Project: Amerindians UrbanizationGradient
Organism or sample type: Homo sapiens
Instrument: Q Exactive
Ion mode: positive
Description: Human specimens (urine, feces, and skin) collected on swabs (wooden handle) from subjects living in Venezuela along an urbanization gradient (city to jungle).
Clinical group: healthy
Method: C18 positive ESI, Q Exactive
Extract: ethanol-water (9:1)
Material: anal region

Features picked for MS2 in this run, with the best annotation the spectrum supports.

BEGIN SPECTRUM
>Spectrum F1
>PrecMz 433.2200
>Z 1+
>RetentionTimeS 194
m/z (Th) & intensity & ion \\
107.0492 & 100.0 & C7H7O+ \\
131.0492 & 44.6 & C9H7O+ \\
133.0648 & 21.6 & C9H9O+ \\
147.0805 & 17.4 & C10H11O+ \\
159.0805 & 9.6 & C11H11O+ \\
173.0961 & 21.9 & C12H13O+ \\
187.1118 & 32.6 & C13H15O+ \\
213.1280 & 11.4 & C15H17O+ \\
307.1688 & 38.7 & C21H23O2+ \\
433.2148 & 34.8 &  \\
END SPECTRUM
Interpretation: Likely formula C24H32O7 ([M+H]+, ion C24H33O7+). Confidence 0.79.

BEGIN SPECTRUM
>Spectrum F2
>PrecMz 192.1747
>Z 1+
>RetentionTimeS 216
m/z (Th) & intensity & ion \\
69.0702 & 30.0 & C5H9+ \\
93.0699 & 41.6 & C7H9+ (C6H13N lost) \\
98.0965 & 24.1 & C6H12N+ (C7H10 lost) \\
105.0699 & 29.9 & C8H9+ (C5H13N lost) \\
107.0856 & 47.0 & C8H11+ (C5H11N lost) \\
108.0809 & 80.0 & C7H10N+ (C6H12 lost) \\
123.1043 & 100.0 &  \\
133.1012 & 52.2 &  \\
135.1168 & 58.1 & C10H15+ (C3H7N lost) \\
192.1747 & 76.7 & C13H22N+ precursor \\
END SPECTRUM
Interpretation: The ion is C13H22N+. Confidence 0.99.

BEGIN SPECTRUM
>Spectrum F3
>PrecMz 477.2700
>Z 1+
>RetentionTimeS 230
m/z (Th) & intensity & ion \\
59.0497 & 82.3 & C3H7O+ \\
97.1013 & 42.8 & C7H13+ \\
125.0962 & 72.0 &  \\
133.1012 & 81.5 &  \\
151.1119 & 45.6 & C10H15O+ \\
189.1122 & 57.7 & C9H17O4+ \\
215.1278 & 40.9 & C11H19O4+ \\
227.1281 & 100.0 & C12H19O4+ \\
245.1383 & 53.3 & C12H21O5+ \\
459.2593 & 36.8 & C23H39O9+ (H2O lost) \\
END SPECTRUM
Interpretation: Best ion formula, uncertain: C23H41O10+. Another ion of the same compound would help confirm this. Confidence 0.62.

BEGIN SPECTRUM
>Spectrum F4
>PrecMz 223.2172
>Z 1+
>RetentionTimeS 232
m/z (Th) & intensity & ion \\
69.0703 & 2.8 &  \\
84.0810 & 7.0 & C5H10N+ \\
86.0966 & 55.1 & C5H12N+ \\
136.1122 & 27.7 & C9H14N+ (C5H13N lost) \\
138.1278 & 16.0 & C9H16N+ (C5H11N lost) \\
140.1434 & 4.2 & C9H18N+ (C5H9N lost) \\
150.1279 & 4.6 & C10H16N+ (C4H11N lost) \\
206.1905 & 100.0 & C14H24N+ (NH3 lost) \\
207.1940 & 5.5 &  \\
223.2172 & 58.4 & C14H27N2+ precursor \\
END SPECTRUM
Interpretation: Likely formula C14H26N2 ([M+H]+, ion C14H27N2+). Confidence 0.95.

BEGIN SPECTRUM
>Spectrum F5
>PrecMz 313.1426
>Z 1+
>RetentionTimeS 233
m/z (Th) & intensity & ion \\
81.0701 & 13.5 & C6H9+ \\
95.0857 & 13.0 & C7H11+ \\
107.0856 & 12.5 & C8H11+ \\
109.1013 & 8.1 & C8H13+ \\
121.1012 & 8.3 &  \\
127.1118 & 10.3 & C8H15O+ \\
225.0552 & 8.2 & C14H9O3+ (C5H12O lost) \\
277.2159 & 11.7 &  \\
295.1324 & 100.0 & C19H19O3+ (H2O lost) \\
313.1420 & 11.1 & C19H21O4+ precursor \\
END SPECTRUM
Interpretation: Level 4: C19H21O4+.

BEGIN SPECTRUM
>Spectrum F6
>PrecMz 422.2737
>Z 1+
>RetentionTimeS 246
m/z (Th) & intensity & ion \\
83.0857 & 16.1 & C6H11+ \\
97.1013 & 40.0 & C7H13+ \\
107.0856 & 14.3 & C8H11+ \\
125.0962 & 70.5 &  \\
153.0910 & 11.9 & C9H13O2+ \\
171.1017 & 18.6 & C9H15O3+ \\
189.1122 & 100.0 & C9H17O4+ \\
227.1280 & 20.0 & C12H19O4+ \\
369.2280 & 32.2 & C20H33O6+ (2 H2O + NH3 lost) \\
387.2383 & 62.6 & C20H35O7+ (H2O + NH3 lost) \\
END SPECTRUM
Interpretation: Likely formula C20H36O8 ([M+NH4]+, ion C20H40NO8+). Confidence 0.99.

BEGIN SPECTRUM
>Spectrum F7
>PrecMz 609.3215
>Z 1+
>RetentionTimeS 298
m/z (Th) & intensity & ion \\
83.0857 & 14.4 & C6H11+ \\
97.1014 & 12.8 & C7H13+ \\
125.0962 & 18.5 &  \\
155.0106 & 13.7 &  \\
195.0999 & 10.6 & C9H16NaO3+ \\
209.1151 & 24.1 & C10H18NaO3+ \\
211.0947 & 14.8 & C9H16NaO4+ \\
227.1281 & 13.4 & C12H19O4+ \\
421.2212 & 14.6 &  \\
609.3238 & 100.0 & C30H50NaO11+ precursor \\
END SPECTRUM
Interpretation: Likely formula C30H50O11 ([M+Na]+, ion C30H50NaO11+). Class: Glycerolipids. Another ion of the same compound would help confirm this. Confidence 0.90.

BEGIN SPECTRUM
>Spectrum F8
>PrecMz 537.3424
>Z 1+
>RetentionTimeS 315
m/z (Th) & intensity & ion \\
97.1013 & 69.5 & C7H13+ \\
107.0856 & 36.2 & C8H11+ \\
125.0962 & 94.2 &  \\
151.1120 & 33.8 & C10H15O+ \\
189.1122 & 54.8 & C9H17O4+ \\
227.1281 & 72.9 & C12H19O4+ \\
245.1382 & 53.7 & C12H21O5+ \\
275.2004 & 100.0 & C18H27O2+ \\
293.2106 & 35.2 & C18H29O3+ \\
537.3434 & 48.8 & C30H49O8+ precursor \\
END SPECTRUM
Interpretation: Precursor ion composition C30H49O8+; no structure assigned.

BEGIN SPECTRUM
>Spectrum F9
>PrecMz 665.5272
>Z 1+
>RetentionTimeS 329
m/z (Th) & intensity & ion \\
67.0546 & 7.8 & C5H7+ \\
81.0701 & 12.5 & C6H9+ \\
83.0857 & 7.5 & C6H11+ \\
95.0856 & 13.2 & C7H11+ \\
109.1013 & 8.6 & C8H13+ \\
294.2789 & 6.8 & C19H36NO+ \\
312.2892 & 16.1 & C19H38NO2+ \\
506.4925 & 7.1 & C33H64NO2+ \\
524.5039 & 100.0 & C33H66NO3+ \\
525.5074 & 11.0 &  \\
END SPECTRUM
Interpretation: The ion is C35H74N2O7P+. Class: Organic phosphoric acids and derivatives. Confidence 0.98.

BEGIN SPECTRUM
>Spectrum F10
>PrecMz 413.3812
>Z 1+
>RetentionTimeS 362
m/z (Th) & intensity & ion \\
57.0705 & 52.0 & C4H9+ \\
69.0703 & 51.8 & C5H9+ \\
81.0701 & 80.1 & C6H9+ \\
95.0857 & 75.3 & C7H11+ \\
109.1013 & 47.6 & C8H13+ \\
121.1013 & 45.5 &  \\
147.1170 & 41.5 &  \\
159.1171 & 79.1 &  \\
395.3693 & 100.0 & C26H51S+ (H2O lost) \\
413.3840 & 73.2 & C26H53OS+ precursor \\
END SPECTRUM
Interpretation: Formula only (level 4): C26H52OS, [M+H]+.

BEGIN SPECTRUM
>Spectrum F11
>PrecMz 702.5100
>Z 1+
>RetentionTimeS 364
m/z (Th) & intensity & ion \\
59.0496 & 38.9 & C3H7O+ \\
91.0576 & 27.1 &  \\
97.1011 & 26.2 & C7H13+ \\
125.0965 & 24.2 &  \\
184.0735 & 100.0 & C5H15NO4P+ \\
213.1123 & 37.4 & C11H17O4+ \\
227.1276 & 42.0 & C12H19O4+ \\
299.0611 & 25.7 &  \\
355.0690 & 26.6 &  \\
361.2342 & 35.4 &  \\
END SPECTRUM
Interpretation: Lipid: PC 30:2 (C38H72NO8P, [M+H]+). Sum composition; the individual chains are not resolved.

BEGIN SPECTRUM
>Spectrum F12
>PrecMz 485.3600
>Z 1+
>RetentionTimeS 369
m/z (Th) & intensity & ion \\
57.0705 & 24.4 & C4H9+ \\
69.0703 & 21.0 & C5H9+ \\
81.0701 & 33.4 & C6H9+ \\
89.0598 & 25.1 &  \\
95.0492 & 22.2 & C6H7O+ \\
95.0854 & 35.5 & C7H11+ \\
109.0648 & 56.5 & C7H9O+ \\
109.1012 & 26.0 & C8H13+ \\
123.1172 & 22.0 & C9H15+ \\
421.3098 & 100.0 &  \\
END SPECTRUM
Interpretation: The ion is C29H50NaO4+. Another ion of the same compound would help confirm this. Confidence 0.91.

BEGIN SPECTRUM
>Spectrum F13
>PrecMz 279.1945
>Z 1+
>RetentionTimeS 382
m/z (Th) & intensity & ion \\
81.0700 & 56.1 & C6H9+ \\
93.0701 & 44.5 & C7H9+ \\
95.0853 & 42.9 & C7H11+ \\
107.0854 & 39.0 & C8H11+ \\
119.0851 & 39.6 & C9H11+ \\
123.0807 & 37.5 &  \\
125.0966 & 48.2 &  \\
145.1015 & 29.4 & C11H13+ \\
149.0233 & 59.7 &  \\
151.1117 & 100.0 & C10H15O+ \\
END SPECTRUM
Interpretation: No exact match. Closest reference: FA 18:3;O ([M+H-H2O]+ 277.2162), shifted by +1.9793 (+O -CH2). That gives C17H27O3+. Treat the relationship as a lead only.

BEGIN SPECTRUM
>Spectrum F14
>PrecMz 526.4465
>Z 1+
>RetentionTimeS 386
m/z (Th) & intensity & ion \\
81.0700 & 28.8 & C6H9+ \\
85.0650 & 29.5 & C5H9O+ \\
87.0440 & 28.5 & C4H7O2+ \\
99.0441 & 100.0 & C5H7O2+ \\
101.0597 & 42.7 & C5H9O2+ \\
113.0596 & 27.8 & C6H9O2+ \\
133.1013 & 54.5 &  \\
175.1120 & 56.6 & C12H15O+ \\
193.1223 & 89.6 & C12H17O2+ \\
211.1331 & 75.2 & C12H19O3+ \\
END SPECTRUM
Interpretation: Precursor ion composition C31H60NO5+; no structure assigned.

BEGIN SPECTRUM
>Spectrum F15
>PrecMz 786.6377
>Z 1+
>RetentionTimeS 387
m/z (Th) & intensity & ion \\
57.0341 & 6.0 & C3H5O+ \\
59.0497 & 7.4 & C3H7O+ \\
81.0701 & 7.9 & C6H9+ \\
83.0858 & 8.2 & C6H11+ \\
86.0966 & 9.5 & C5H12N+ \\
95.0856 & 8.2 & C7H11+ \\
184.0735 & 100.0 & C5H15NO4P+ \\
313.2732 & 8.6 & C19H37O3+ \\
339.2897 & 60.2 & C21H39O3+ \\
341.3052 & 10.7 & C21H41O3+ \\
END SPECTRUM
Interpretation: The ion is C45H89NO7P+. Class: Glycerophospholipids. Confidence 0.95.

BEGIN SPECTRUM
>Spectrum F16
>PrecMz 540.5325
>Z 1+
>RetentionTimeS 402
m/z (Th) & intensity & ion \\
57.0704 & 66.1 & C4H9+ \\
71.0859 & 56.4 & C5H11+ \\
81.0701 & 77.6 & C6H9+ \\
83.0857 & 62.7 & C6H11+ \\
95.0855 & 60.2 & C7H11+ \\
97.1013 & 61.3 & C7H13+ \\
99.0441 & 62.1 & C5H7O2+ \\
141.1272 & 53.0 & C9H17O+ \\
211.1325 & 52.1 &  \\
299.2575 & 100.0 & C18H35O3+ \\
END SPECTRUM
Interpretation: Likely formula C34H66O3 ([M+NH4]+, ion C34H70NO3+). Confidence 0.95.

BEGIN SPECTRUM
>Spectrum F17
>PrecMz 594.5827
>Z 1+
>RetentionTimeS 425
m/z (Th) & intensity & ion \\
224.2372 & 8.3 & C15H30N+ \\
236.2376 & 100.0 & C16H30N+ \\
254.2480 & 12.8 & C16H32NO+ \\
264.2688 & 38.0 & C18H34N+ \\
282.2785 & 7.2 & C18H36NO+ \\
309.3263 & 12.0 &  \\
310.3083 & 38.9 &  \\
311.3137 & 14.7 &  \\
327.3363 & 9.8 &  \\
576.5742 & 5.8 & C38H74NO2+ (H2O lost) \\
END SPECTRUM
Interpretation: [M+H]+ of Cer 38:1;O2, C38H75NO3 (rule-based lipid annotation).

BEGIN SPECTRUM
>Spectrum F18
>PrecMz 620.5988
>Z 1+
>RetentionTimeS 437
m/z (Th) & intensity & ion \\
82.0653 & 8.0 & C5H8N+ \\
224.2378 & 7.3 & C15H30N+ \\
236.2374 & 78.3 & C16H30N+ \\
250.2524 & 8.5 & C17H32N+ \\
254.2477 & 7.4 & C16H32NO+ \\
262.2527 & 100.0 & C18H32N+ \\
263.2570 & 5.1 &  \\
264.2684 & 14.8 & C18H34N+ \\
280.2631 & 10.6 & C18H34NO+ \\
602.5869 & 7.0 & C40H76NO2+ (H2O lost) \\
END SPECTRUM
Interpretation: Likely formula C40H77NO3 ([M+H]+, ion C40H78NO3+). Confidence 0.97.

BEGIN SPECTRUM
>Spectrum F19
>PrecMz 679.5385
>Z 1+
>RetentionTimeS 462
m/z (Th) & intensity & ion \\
67.0546 & 6.5 & C5H7+ \\
81.0701 & 10.6 & C6H9+ \\
83.0857 & 5.9 & C6H11+ \\
95.0856 & 11.2 & C7H11+ \\
308.2943 & 6.1 & C20H38NO+ \\
312.2892 & 8.4 & C19H38NO2+ \\
326.3052 & 12.3 & C20H40NO2+ \\
520.5089 & 7.3 & C34H66NO2+ \\
538.5195 & 100.0 & C34H68NO3+ \\
539.5231 & 13.9 &  \\
END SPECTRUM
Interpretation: [M+H]+ of PE-Cer 34:0;O3, C36H75N2O7P. Confidence 0.91.
